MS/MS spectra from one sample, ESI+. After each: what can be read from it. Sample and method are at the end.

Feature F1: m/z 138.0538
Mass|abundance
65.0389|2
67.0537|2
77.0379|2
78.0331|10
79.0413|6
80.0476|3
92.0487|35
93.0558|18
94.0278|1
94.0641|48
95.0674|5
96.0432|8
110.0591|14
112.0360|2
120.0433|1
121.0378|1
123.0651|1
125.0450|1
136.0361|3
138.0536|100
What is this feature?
Ion formula C7H8NO2+; adduct and structure open. Likely class: Pyridines and derivatives. Confidence 1.00. Eluted at 17 s.
Fragment ions: m/z 138.0536 C7H8NO2+ (precursor); m/z 110.0591 C6H8NO+ loss of CO; m/z 96.0432 C5H6NO+ loss of C2H2O; m/z 94.0641 C6H8N+ loss of CO2; m/z 92.0487 C6H6N+ loss of CH2O2; m/z 80.0476 C5H6N+ loss of C2H2O2; m/z 78.0331 C5H4N+ loss of C2H4O2; m/z 65.0389 C5H5+ loss of C2H3NO2

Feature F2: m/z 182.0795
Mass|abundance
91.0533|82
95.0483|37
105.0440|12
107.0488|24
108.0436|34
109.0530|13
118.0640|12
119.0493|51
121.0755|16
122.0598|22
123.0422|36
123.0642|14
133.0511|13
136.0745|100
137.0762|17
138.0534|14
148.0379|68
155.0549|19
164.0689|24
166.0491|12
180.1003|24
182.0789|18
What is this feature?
Best structure, with high confidence: Tyrosine, NC(Cc1ccc(O)cc1)C(=O)O (C9H11NO3, [M+H]+). Confidence 0.91. Eluted at 22 s.
Fragment ions: m/z 182.0789 C9H12NO3+ (precursor); m/z 166.0491 C8H8NO3+ loss of CH4; m/z 164.0689 C9H10NO2+ loss of H2O; m/z 148.0379 C8H6NO2+ loss of CH6O; m/z 138.0534 C7H8NO2+ loss of C2H4O; m/z 136.0745 C8H10NO+ tyrosine immonium; m/z 123.0422 C7H7O2+ loss of C2H5NO; m/z 122.0598 C7H8NO+ loss of C2H4O2; m/z 119.0493 C8H7O+ loss of CH5NO2; m/z 118.0640 C8H8N+ loss of CH2O2 + H2O; m/z 108.0436 C6H6NO+ loss of C3H6O2; m/z 107.0488 C7H7O+ hydroxybenzyl; m/z 95.0483 C6H7O+ loss of C3H5NO2; m/z 91.0533 C7H7+ benzyl/tropylium
Ranked candidates for C9H11NO3 [M+H]+: Tyrosine, NC(Cc1ccc(O)cc1)C(=O)O, p=0.91; other, p=0.09

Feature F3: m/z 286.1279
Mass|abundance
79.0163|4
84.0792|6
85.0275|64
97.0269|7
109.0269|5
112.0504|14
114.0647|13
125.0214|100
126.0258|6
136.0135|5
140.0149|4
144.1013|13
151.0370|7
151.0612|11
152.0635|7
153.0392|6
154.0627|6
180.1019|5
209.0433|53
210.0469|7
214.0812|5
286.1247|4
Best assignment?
Ion C13H20NO6+, likely [M+H]+ of C13H19NO6; structure open. Confidence 0.91. Eluted at 25 s.
Fragment ions: m/z 286.1247 C13H20NO6+ (precursor); m/z 209.0433 C10H9O5+ loss of C3H11NO; m/z 154.0627 C11H8N+ loss of C2H12O6; m/z 153.0392 C4H9O6+ loss of C9H11N; m/z 151.0370 C8H7O3+ loss of C5H13NO3; m/z 144.1013 C7H14NO2+ loss of C6H6O4; m/z 125.0214 C6H5O3+ loss of C7H15NO3; m/z 109.0269 C6H5O2+ loss of C7H15NO4; m/z 97.0269 C5H5O2+ loss of C8H15NO4; m/z 85.0275 C4H5O2+; m/z 84.0792 C5H10N+; m/z 79.0163 C5H3O+
Ranked candidates for C13H19NO6 [M+H]+: 5-hydroxymethyl-2-furoylcarnitine, C[N+](C)(C)CC(CC(=O)[O-])OC(=O)c1ccc(CO)o1, p=0.49; C=C(C(=C)C(=O)OC(CC(=O)[O-])C[N+](C)(C)C)C(=O)O, p=0.07; C[N+](C)(C)CC(O)(CC(=O)[O-])C(=O)c1ccc(CO)o1, p=0.04; other, p=0.40

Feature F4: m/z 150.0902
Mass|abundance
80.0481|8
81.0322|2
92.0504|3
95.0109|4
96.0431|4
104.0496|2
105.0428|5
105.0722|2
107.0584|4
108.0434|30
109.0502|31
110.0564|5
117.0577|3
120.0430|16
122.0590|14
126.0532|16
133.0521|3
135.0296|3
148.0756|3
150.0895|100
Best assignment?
Ion formula C9H12NO+; adduct and structure open. Confidence 0.99. Eluted at 28 s.
Fragment ions: m/z 150.0895 C9H12NO+ (precursor); m/z 122.0590 C7H8NO+ loss of C2H4; m/z 120.0430 C7H6NO+ loss of C2H6; m/z 108.0434 C6H6NO+ loss of C3H6; m/z 104.0496 C7H6N+ loss of C2H6O; m/z 96.0431 C5H6NO+ loss of C4H6; m/z 81.0322 C5H5O+ loss of C4H7N; m/z 80.0481 C5H6N+ loss of C4H6O

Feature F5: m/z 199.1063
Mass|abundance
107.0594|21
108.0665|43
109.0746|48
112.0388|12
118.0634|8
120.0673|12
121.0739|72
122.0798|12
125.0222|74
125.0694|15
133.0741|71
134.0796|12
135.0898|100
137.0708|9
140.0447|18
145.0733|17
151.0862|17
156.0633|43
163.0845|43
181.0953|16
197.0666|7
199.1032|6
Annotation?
Ion C9H15N2O3+, likely [M+H]+ of C9H14N2O3; structure open. Likely class: Diazines. Confidence 0.99. Eluted at 29 s.
Fragment ions: m/z 181.0953 C9H13N2O2+ loss of H2O; m/z 163.0845 C9H11N2O+ loss of 2 H2O; m/z 156.0633 C7H10NO3+ loss of C2H5N; m/z 151.0862 C8H11N2O+ loss of CH4O2; m/z 145.0733 C9H9N2+ loss of 3 H2O; m/z 137.0708 C7H9N2O+ loss of C2H6O2; m/z 135.0898 C8H11N2+ loss of CH2O2 + H2O; m/z 133.0741 C8H9N2+ loss of CH6O3; m/z 125.0694 C6H9N2O+ loss of C3H6O2; m/z 125.0222 C6H5O3+ loss of C3H10N2; m/z 121.0739 C7H9N2+ loss of C2H6O3; m/z 118.0634 C8H8N+ loss of CH7NO3; m/z 112.0388 C5H6NO2+ loss of C4H9NO; m/z 109.0746 C6H9N2+ loss of C3H6O3; m/z 107.0594 C6H7N2+ loss of C3H8O3
Ranked candidates for C9H14N2O3 [M+H]+: 2-Methyl-3-(2',3',4'-trihydroxybutyl)pyrazine, Cc1nccnc1CC(O)C(O)CO, p=0.41; 4-(6-methylpyrazin-2-yl)butane-1,2,3-triol, Cc1cncc(CC(O)C(O)CO)n1, p=0.10; other, p=0.49

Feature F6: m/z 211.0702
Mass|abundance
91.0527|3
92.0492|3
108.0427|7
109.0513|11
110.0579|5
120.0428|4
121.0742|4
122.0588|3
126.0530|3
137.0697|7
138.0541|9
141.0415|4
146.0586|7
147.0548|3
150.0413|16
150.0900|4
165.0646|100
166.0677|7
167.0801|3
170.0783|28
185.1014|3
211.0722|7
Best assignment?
Ion C9H11N2O4+, likely [M+H]+ of C9H10N2O4; structure open. Likely class: Carboxylic acids and derivatives. Confidence 0.80. Eluted at 29 s.
Fragment ions: m/z 165.0646 C8H9N2O2+ loss of CH2O2; m/z 138.0541 C7H8NO2+ loss of C2H3NO2; m/z 137.0697 C7H9N2O+ loss of C2H2O3; m/z 120.0428 C7H6NO+ loss of C2H5NO3; m/z 110.0579 C6H8NO+ loss of C3H3NO3; m/z 108.0427 C6H6NO+ loss of C3H5NO3
Ranked candidates for C9H10N2O4 [M+H]+: 2-[(1-methyl-6-oxopyridine-3-carbonyl)amino]acetic acid, Cn1cc(C(=O)NCC(=O)O)ccc1=O, p=0.24; other, p=0.76

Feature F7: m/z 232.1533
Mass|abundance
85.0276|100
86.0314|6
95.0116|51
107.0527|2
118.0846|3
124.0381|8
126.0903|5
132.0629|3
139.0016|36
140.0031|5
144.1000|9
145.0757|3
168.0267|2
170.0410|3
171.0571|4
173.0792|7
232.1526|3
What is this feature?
[M+H]+ of CAR 4:0, C11H21NO4 (rule-based lipid annotation). Eluted at 30 s.
Fragment ions: m/z 232.1526 C11H22NO4+ (precursor); m/z 173.0792 C8H13O4+ loss of C3H9N; m/z 144.1000 C7H14NO2+ loss of C4H8O2; m/z 126.0903 C7H12NO+ loss of C4H10O3; m/z 124.0381 C6H6NO2+ loss of C5H16O2; m/z 95.0116 C5H3O2+ loss of C6H19NO2; m/z 85.0276 C4H5O2+ loss of C7H17NO2

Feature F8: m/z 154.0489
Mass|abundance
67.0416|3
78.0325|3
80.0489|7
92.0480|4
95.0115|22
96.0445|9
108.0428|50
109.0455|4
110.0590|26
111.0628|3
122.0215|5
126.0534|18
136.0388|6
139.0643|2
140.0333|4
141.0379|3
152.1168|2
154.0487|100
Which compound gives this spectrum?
Ion C7H8NO3+, likely [M+H]+ of C7H7NO3; structure open. Likely class: Pyridines and derivatives. Confidence 0.98. Eluted at 34 s.
Fragment ions: m/z 154.0487 C7H8NO3+ (precursor); m/z 140.0333 C6H6NO3+ loss of CH2; m/z 136.0388 C7H6NO2+ loss of H2O; m/z 126.0534 C6H8NO2+ loss of CO; m/z 122.0215 C6H4NO2+ loss of CH4O; m/z 110.0590 C6H8NO+ loss of CO2; m/z 108.0428 C6H6NO+ loss of CH2O2; m/z 96.0445 C5H6NO+ loss of C2H2O2; m/z 95.0115 C5H3O2+ loss of C2H5NO; m/z 92.0480 C6H6N+ loss of CH2O3; m/z 80.0489 C5H6N+ loss of C2H2O3; m/z 78.0325 C5H4N+ loss of C2H4O3
Ranked candidates for C7H7NO3 [M+H]+: 1-Methyl-6-oxo-1,6-dihydropyridine-3-carboxylic acid, Cn1cc(C(=O)O)ccc1=O, p=0.18; other, p=0.82

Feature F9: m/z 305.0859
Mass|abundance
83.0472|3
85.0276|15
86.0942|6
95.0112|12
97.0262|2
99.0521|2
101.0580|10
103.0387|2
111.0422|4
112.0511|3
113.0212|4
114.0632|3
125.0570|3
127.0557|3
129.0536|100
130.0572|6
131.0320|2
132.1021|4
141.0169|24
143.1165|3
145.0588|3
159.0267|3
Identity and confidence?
Ion C12H17O9+, likely [M+H]+ of C12H16O9; structure open. Likely class: Organooxygen compounds. Confidence 0.92. Eluted at 41 s.
Fragment ions: m/z 141.0169 C6H5O4+ loss of C6H12O5; m/z 129.0536 C6H9O3+ loss of C6H8O6; m/z 113.0212 C5H5O3+ loss of C7H12O6; m/z 111.0422 C6H7O2+ loss of C6H10O7; m/z 101.0580 C5H9O2+; m/z 95.0112 C5H3O2+; m/z 85.0276 C4H5O2+
Ranked candidates for C12H16O9 [M+H]+: CC1=C(OC2OC(C(=O)O)C(O)C(O)C2O)C(=O)C(C)O1 (in silico), p=0.16; other, p=0.84

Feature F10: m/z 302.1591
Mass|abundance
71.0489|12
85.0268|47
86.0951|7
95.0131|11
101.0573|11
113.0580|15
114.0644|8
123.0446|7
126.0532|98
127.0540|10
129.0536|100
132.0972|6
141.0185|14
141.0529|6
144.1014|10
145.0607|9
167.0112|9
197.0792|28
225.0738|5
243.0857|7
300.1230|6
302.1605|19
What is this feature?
acylcarnitine; CAR 7:2;O2; C14H23NO6; [M+H]+. Eluted at 43 s.
Fragment ions: m/z 302.1605 C14H24NO6+ (precursor); m/z 243.0857 C11H15O6+ loss of C3H9N; m/z 225.0738 C11H13O5+ loss of C3H11NO; m/z 197.0792 C10H13O4+ loss of C4H11NO2; m/z 144.1014 C7H14NO2+ loss of C7H10O4; m/z 141.0529 C7H9O3+ loss of C7H15NO3; m/z 129.0536 C6H9O3+ loss of C8H15NO3; m/z 126.0532 C6H8NO2+ loss of C8H16O4; m/z 113.0580 C6H9O2+ loss of C8H15NO4; m/z 95.0131 C5H3O2+; m/z 86.0951 C5H12N+; m/z 85.0268 C4H5O2+; m/z 71.0489 C4H7O+

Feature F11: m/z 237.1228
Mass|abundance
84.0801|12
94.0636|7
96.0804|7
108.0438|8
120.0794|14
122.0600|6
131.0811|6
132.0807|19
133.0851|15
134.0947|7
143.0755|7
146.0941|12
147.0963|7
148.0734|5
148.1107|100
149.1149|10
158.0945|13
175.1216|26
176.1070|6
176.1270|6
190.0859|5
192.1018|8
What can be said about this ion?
Ion formula C12H17N2O3+; adduct and structure open. Confidence 0.99. Eluted at 46 s.
Fragment ions: m/z 192.1018 C11H14NO2+ loss of CH3NO; m/z 190.0859 C11H12NO2+ loss of CH5NO; m/z 175.1216 C11H15N2+ loss of CH2O3; m/z 158.0945 C11H12N+ loss of CH5NO3; m/z 148.1107 C10H14N+ loss of C2H3NO3; m/z 148.0734 C9H10NO+ loss of C3H7NO2; m/z 146.0941 C10H12N+ loss of C2H5NO3; m/z 134.0947 C9H12N+ loss of C3H5NO3; m/z 132.0807 C9H10N+ loss of C3H7NO3; m/z 131.0811 C5H11N2O2+ loss of C7H6O; m/z 122.0600 C7H8NO+ loss of C5H9NO2; m/z 120.0794 C8H10N+ loss of C4H7NO3; m/z 108.0438 C6H6NO+ loss of C6H11NO2; m/z 96.0804 C6H10N+ loss of C6H7NO3; m/z 94.0636 C6H8N+ loss of C6H9NO3; m/z 84.0801 C5H10N+ loss of C7H7NO3

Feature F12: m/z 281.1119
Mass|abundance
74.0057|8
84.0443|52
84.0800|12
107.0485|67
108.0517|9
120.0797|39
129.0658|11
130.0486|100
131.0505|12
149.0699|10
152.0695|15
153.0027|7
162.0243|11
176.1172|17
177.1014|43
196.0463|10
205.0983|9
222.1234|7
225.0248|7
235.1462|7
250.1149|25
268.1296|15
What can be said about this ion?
Ion C13H17N2O5+, likely [M+H]+ of C13H16N2O5; structure open. Confidence 0.97. Eluted at 48 s.
Fragment ions: m/z 177.1014 C10H13N2O+ loss of C3H4O4; m/z 152.0695 C8H10NO2+ loss of C5H7NO3; m/z 149.0699 C8H9N2O+ loss of C5H8O4; m/z 130.0486 C5H8NO3+ loss of C8H9NO2; m/z 129.0658 C5H9N2O2+ loss of C8H8O3; m/z 120.0797 C8H10N+ loss of C5H7NO5; m/z 107.0485 C7H7O+ loss of C6H10N2O4; m/z 84.0800 C5H10N+ loss of C8H7NO5; m/z 84.0443 C4H6NO+ loss of C9H11NO4
Ranked candidates for C13H16N2O5 [M+H]+: 3-hydroxyphenylacetoylglutamine, NC(=O)CCC(NC(=O)Cc1cccc(O)c1)C(=O)O, p=0.14; NC(=O)CCC(NC(=O)Cc1ccc(O)cc1)C(=O)O (in silico), p=0.06; other, p=0.80

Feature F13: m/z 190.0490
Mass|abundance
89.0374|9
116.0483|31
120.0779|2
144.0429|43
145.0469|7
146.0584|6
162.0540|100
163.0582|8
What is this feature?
[M+H]+, C10H7NO3, O=C(O)c1cc(=O)c2ccccc2[nH]1, Kynurenic acid [level 2] The spectrum does not separate it from 1-oxo-1,2-dihydroisoquinoline-3-carboxylic acid (O=C(O)c1cc2ccccc2c(=O)[nH]1). (Quinolines and derivatives). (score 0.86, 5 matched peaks). Eluted at 77 s.
Fragment ions: m/z 162.0540 C9H8NO2+ loss of CO; m/z 144.0429 C9H6NO+ loss of CH2O2; m/z 116.0483 C8H6N+ loss of C2H2O3; m/z 89.0374 C7H5+ loss of C3H3NO3

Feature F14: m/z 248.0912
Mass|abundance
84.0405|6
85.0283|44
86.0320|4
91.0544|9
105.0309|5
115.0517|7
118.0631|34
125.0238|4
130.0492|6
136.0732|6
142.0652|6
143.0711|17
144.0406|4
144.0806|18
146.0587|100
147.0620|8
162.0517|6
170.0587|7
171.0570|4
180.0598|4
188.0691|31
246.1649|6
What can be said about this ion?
Ion C13H14NO4+, likely [M+H]+ of C13H13NO4; structure open. Confidence 0.80. Eluted at 78 s.
Fragment ions: m/z 188.0691 C11H10NO2+ loss of C2H4O2; m/z 170.0587 C11H8NO+ loss of C2H6O3; m/z 146.0587 C9H8NO+ loss of C4H6O3; m/z 144.0806 C10H10N+ loss of C3H4O4; m/z 136.0732 C8H10NO+ loss of C5H4O3; m/z 130.0492 C5H8NO3+ loss of C8H6O; m/z 118.0631 C8H8N+ loss of C5H6O4; m/z 91.0544 C7H7+ loss of C6H7NO4; m/z 85.0283 C4H5O2+ loss of C9H9NO2

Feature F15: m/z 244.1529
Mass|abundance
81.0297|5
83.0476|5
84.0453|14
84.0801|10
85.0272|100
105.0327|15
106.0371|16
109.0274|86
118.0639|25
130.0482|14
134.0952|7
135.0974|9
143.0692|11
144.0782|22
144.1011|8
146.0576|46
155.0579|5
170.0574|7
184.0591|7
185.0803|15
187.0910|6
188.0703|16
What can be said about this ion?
Fragments are those of a acylcarnitine. Mass fits CAR 5:1, C12H21NO4, as [M+H]+. Double-bond position and branching are not determined. Eluted at 79 s.
Fragment ions: m/z 185.0803 C9H13O4+ loss of C3H9N; m/z 146.0576 C9H8NO+ loss of C3H14O3; m/z 144.1011 C7H14NO2+ loss of C5H8O2; m/z 144.0782 C10H10N+ loss of C2H12O4; m/z 143.0692 C7H11O3+ loss of C5H11NO; m/z 134.0952 C9H12N+ loss of C3H10O4; m/z 130.0482 C5H8NO3+ loss of C7H14O; m/z 118.0639 C8H8N+ loss of C4H14O4; m/z 109.0274 C6H5O2+ loss of C6H17NO2; m/z 105.0327 C7H5O+ loss of C5H17NO3; m/z 85.0272 C4H5O2+ loss of C8H17NO2; m/z 84.0801 C5H10N+ loss of C7H12O4; m/z 83.0476 C5H7O+ loss of C7H15NO3

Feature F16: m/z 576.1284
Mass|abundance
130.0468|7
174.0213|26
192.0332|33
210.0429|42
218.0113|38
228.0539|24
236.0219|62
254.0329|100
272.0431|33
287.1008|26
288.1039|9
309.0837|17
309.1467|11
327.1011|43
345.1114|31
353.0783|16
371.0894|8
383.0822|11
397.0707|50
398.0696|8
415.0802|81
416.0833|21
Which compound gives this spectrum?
Unassigned. Eluted at 79 s.

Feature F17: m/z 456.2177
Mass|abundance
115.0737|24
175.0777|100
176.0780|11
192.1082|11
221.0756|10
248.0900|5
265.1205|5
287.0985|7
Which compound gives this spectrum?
No confident match or formula. Eluted at 94 s.

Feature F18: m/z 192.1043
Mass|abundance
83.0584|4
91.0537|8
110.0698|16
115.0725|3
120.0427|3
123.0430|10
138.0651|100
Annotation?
Unknown. Eluted at 114 s.

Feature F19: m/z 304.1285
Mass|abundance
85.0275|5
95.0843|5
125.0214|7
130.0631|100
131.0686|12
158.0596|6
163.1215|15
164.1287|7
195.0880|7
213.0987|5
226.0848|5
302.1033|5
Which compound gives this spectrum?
Ion C15H18N3O4+, likely [M+H]+ of C15H17N3O4; structure open. Likely class: Carboxylic acids and derivatives. Confidence 0.94. Eluted at 117 s.
Fragment ions: m/z 226.0848 C14H12NO2+ loss of CH6N2O2; m/z 213.0987 C13H13N2O+ loss of C2H5NO3; m/z 163.1215 C10H15N2+ loss of C5H3NO4; m/z 158.0596 C10H8NO+ loss of C5H10N2O3; m/z 130.0631 C9H8N+ loss of C6H10N2O4; m/z 125.0214 C6H5O3+ loss of C9H13N3O; m/z 95.0843 C7H11+; m/z 85.0275 C4H5O2+
Ranked candidates for C15H17N3O4 [M+H]+: indol-3-ylacetylglutamine, NC(=O)CCC(NC(=O)Cc1c[nH]c2ccccc12)C(=O)O, p=0.20; NC(=O)C(CCC(=O)O)NC(=O)Cc1c[nH]c2ccccc12 (in silico), p=0.03; other, p=0.77

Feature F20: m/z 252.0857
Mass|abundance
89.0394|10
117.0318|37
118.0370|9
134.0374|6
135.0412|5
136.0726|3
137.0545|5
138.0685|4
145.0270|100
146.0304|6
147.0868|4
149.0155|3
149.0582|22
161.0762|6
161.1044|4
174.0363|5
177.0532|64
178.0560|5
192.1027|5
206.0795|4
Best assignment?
Ion formula C12H14NO5+; adduct and structure open. Confidence 0.99. Eluted at 129 s.
Fragment ions: m/z 177.0532 C10H9O3+ loss of C2H5NO2; m/z 149.0582 C9H9O2+ loss of C3H5NO3; m/z 145.0270 C9H5O2+ loss of C3H9NO3; m/z 117.0318 C8H5O+ loss of C4H9NO4

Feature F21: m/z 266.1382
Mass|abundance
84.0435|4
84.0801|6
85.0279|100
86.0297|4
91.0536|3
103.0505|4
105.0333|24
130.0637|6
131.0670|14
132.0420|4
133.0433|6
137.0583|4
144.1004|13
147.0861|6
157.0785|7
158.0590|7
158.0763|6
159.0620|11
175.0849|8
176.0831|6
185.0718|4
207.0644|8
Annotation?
Ion formula C14H20NO4+; adduct and structure open. Likely class: Benzene and substituted derivatives. Confidence 1.00. Eluted at 130 s.
Fragment ions: m/z 207.0644 C11H11O4+ loss of C3H9N; m/z 144.1004 C7H14NO2+ loss of C7H6O2; m/z 130.0637 C9H8N+ loss of C5H12O4; m/z 105.0333 C7H5O+ loss of C7H15NO3; m/z 85.0279 C4H5O2+ loss of C10H15NO2; m/z 84.0801 C5H10N+ loss of C9H10O4; m/z 84.0435 C4H6NO+ loss of C10H14O3
Ranked candidates for C14H19NO4 [M+H]+: Benzoyl-carnitine, C[N+](C)(C)CC(CC(=O)[O-])OC(=O)c1ccccc1, p=0.30; other, p=0.70

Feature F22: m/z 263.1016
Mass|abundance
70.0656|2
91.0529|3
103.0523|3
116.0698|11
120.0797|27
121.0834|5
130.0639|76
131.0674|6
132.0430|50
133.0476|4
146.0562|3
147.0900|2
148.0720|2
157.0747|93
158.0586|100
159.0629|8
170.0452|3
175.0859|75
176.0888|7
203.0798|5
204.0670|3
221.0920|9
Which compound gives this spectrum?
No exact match. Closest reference: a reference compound, CC(=O)NC(Cc1c[nH]c2ccccc(=O)c12)C(=O)O ([M+H]+ 275.1026), shifted by -12.0000 (-C). (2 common, 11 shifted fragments) Ion C13H15N2O4+, neutral C13H14N2O4. The formula is firmer than the structure. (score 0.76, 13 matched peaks). Eluted at 138 s.
Fragment ions: m/z 175.0859 C10H11N2O+ loss of C3H4O3; m/z 158.0586 C10H8NO+ loss of C3H7NO3; m/z 157.0747 C10H9N2+ loss of C3H6O4; m/z 147.0900 C9H11N2+ loss of C4H4O4; m/z 130.0639 C9H8N+ loss of C4H7NO4; m/z 120.0797 C8H10N+ loss of C5H5NO4; m/z 103.0523 C8H7+ loss of C5H8N2O4

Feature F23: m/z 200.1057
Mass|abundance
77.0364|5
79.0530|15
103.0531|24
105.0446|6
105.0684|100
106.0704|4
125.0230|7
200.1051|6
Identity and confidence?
Ion formula C13H14NO+; adduct and structure open. Confidence 0.99. Eluted at 144 s.
Fragment ions: m/z 200.1051 C13H14NO+ (precursor); m/z 105.0684 C8H9+ loss of C5H5NO; m/z 103.0531 C8H7+ loss of C5H7NO; m/z 79.0530 C6H7+ loss of C7H7NO

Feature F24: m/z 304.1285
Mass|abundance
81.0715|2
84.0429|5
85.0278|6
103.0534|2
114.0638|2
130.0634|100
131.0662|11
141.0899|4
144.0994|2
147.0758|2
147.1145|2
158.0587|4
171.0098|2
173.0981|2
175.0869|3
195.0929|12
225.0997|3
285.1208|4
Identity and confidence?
Ion C15H18N3O4+, likely [M+H]+ of C15H17N3O4; structure open. Likely class: Carboxylic acids and derivatives. Confidence 0.95. Eluted at 145 s.
Fragment ions: m/z 158.0587 C10H8NO+ loss of C5H10N2O3; m/z 141.0899 C8H13O2+ loss of C7H5N3O2; m/z 130.0634 C9H8N+ loss of C6H10N2O4; m/z 85.0278 C4H5O2+; m/z 84.0429 C4H6NO+
Ranked candidates for C15H17N3O4 [M+H]+: indol-3-ylacetylglutamine, NC(=O)CCC(NC(=O)Cc1c[nH]c2ccccc12)C(=O)O, p=0.20; NC(=O)C(CCC(=O)O)NC(=O)Cc1c[nH]c2ccccc12 (in silico), p=0.03; other, p=0.77

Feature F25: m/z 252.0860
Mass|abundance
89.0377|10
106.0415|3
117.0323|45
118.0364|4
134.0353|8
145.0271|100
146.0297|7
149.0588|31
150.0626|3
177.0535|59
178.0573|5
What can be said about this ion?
Ion formula C12H14NO5+; adduct and structure open. Confidence 0.99. Eluted at 158 s.
Fragment ions: m/z 177.0535 C10H9O3+ loss of C2H5NO2; m/z 149.0588 C9H9O2+ loss of C3H5NO3; m/z 145.0271 C9H5O2+ loss of C3H9NO3; m/z 117.0323 C8H5O+ loss of C4H9NO4; m/z 89.0377 C7H5+ loss of C5H9NO5

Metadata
Organism or sample type: Homo sapiens
Mass spectrometer: maXis
Treatment: storage in freezer for 3 months
Material: urine
Dataset: Urine Storage Study 5.16.22
Tags: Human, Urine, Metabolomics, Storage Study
